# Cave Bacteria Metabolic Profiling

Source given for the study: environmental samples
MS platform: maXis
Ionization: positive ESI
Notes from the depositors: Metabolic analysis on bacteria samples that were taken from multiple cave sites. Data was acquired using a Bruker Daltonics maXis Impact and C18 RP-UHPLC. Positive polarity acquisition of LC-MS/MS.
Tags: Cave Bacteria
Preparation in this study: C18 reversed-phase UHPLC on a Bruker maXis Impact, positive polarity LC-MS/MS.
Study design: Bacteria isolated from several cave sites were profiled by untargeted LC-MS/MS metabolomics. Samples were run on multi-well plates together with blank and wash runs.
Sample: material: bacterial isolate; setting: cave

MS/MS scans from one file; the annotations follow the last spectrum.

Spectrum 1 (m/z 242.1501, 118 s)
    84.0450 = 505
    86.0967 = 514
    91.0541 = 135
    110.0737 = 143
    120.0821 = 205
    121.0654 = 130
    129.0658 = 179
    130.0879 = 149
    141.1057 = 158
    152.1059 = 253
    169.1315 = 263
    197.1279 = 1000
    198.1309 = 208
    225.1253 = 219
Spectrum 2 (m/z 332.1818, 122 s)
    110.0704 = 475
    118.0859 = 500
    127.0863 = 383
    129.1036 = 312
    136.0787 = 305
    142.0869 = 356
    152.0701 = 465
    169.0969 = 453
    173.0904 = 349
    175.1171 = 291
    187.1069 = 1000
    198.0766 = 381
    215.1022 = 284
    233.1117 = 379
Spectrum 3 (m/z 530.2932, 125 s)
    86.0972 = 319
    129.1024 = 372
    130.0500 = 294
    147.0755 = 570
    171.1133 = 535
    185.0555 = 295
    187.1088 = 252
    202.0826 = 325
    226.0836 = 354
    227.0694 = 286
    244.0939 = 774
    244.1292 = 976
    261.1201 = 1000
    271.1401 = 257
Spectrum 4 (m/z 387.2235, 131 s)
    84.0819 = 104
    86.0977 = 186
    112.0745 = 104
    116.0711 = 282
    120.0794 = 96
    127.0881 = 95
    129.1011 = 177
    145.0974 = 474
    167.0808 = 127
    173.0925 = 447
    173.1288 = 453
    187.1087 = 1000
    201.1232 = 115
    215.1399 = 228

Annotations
1 (242.1501): Ion C11H20N3O3+, likely [M+H]+ of C11H19N3O3; structure open. Class: Carboxylic acids and derivatives. Estimated probability 0.74.
Assigned peaks: 84.0450 C4H6NO+ (C7H14N2O2 lost); 86.0967 C5H12N+ (C6H8N2O3 lost); 91.0541 C7H7+ (C4H13N3O3 lost); 120.0821 C8H10N+ (C3H10N2O3 lost); 121.0654 C8H9O+ (C3H11N3O2 lost); 129.0658 C5H9N2O2+ (C6H11NO lost); 130.0879 C6H12NO2+ (C5H8N2O lost); 152.1059 C9H14NO+ (C2H6N2O2 lost); 197.1279 C10H17N2O2+ (CH3NO lost); 225.1253 C11H17N2O3+ (NH3 lost)
Ranked candidates for C11H19N3O3 [M+H]+: CC(C)CC1NC(=O)C(CCC(N)=O)NC1=O, p=0.37; 3-(5-butan-2-yl-3,6-dioxopiperazin-2-yl)propanamide, CCC(C)C1NC(=O)C(CCC(N)=O)NC1=O (in silico), p=0.03; something else, p=0.60
2 (332.1818): Ion C14H26N3O6+, likely [M+H]+ of C14H25N3O6; structure open. Estimated probability 0.93.
Assigned peaks: 110.0704 C5H8N3+; 118.0859 C5H12NO2+; 127.0863 C6H11N2O+; 129.1036 C6H13N2O+; 142.0869 C7H12NO2+ (C7H14N2O4 lost); 152.0701 C8H10NO2+ (C6H16N2O4 lost); 169.0969 C8H13N2O2+ (C6H13NO4 lost); 173.0904 C7H13N2O3+ (C7H13NO3 lost); 187.1069 C8H15N2O3+ (C6H11NO3 lost); 198.0766 C9H12NO4+ (C5H14N2O2 lost); 215.1022 C9H15N2O4+ (C5H11NO2 lost); 233.1117 C9H17N2O5+ (C5H9NO lost)
Ranked candidates for C14H25N3O6 [M+H]+: Asp-Val-Val, CC(C)C(NC(=O)C(NC(=O)C(N)CC(=O)O)C(C)C)C(=O)O, p=0.10; something else, p=0.90
3 (530.2932): Ion C22H40N7O8+, likely [M+H]+ of C22H39N7O8; structure open. Class: Polypeptides.
Assigned peaks: 86.0972 C5H12N+; 129.1024 C6H13N2O+; 130.0500 C5H8NO3+; 147.0755 C5H11N2O3+; 171.1133 C8H15N2O2+; 187.1088 C8H15N2O3+; 261.1201 C9H17N4O5+
Ranked candidates for C22H39N7O8 [M+H]+: CCC(C)C(N)C(=O)NCC(=O)NC(C(=O)NC(CC(N)=O)C(=O)NC(CCC(N)=O)C(=O)O)C(C)C, p=0.13; CC(C)CC(N)C(=O)NCC(=O)NC(C(=O)NC(CC(N)=O)C(=O)NC(CCC(N)=O)C(=O)O)C(C)C (in silico), p=0.03; something else, p=0.84
4 (387.2235): Ion C17H31N4O6+, likely [M+H]+ of C17H30N4O6; structure open.
Assigned peaks: 84.0819 C5H10N+; 86.0977 C5H12N+; 116.0711 C5H10NO2+; 120.0794 C8H10N+; 127.0881 C6H11N2O+; 129.1011 C6H13N2O+; 145.0974 C6H13N2O2+; 167.0808 C8H11N2O2+; 173.0925 C7H13N2O3+; 173.1288 C8H17N2O2+; 187.1087 C8H15N2O3+; 201.1232 C9H17N2O3+ (C8H14N2O3 lost); 215.1399 C10H19N2O3+ (C7H12N2O3 lost)
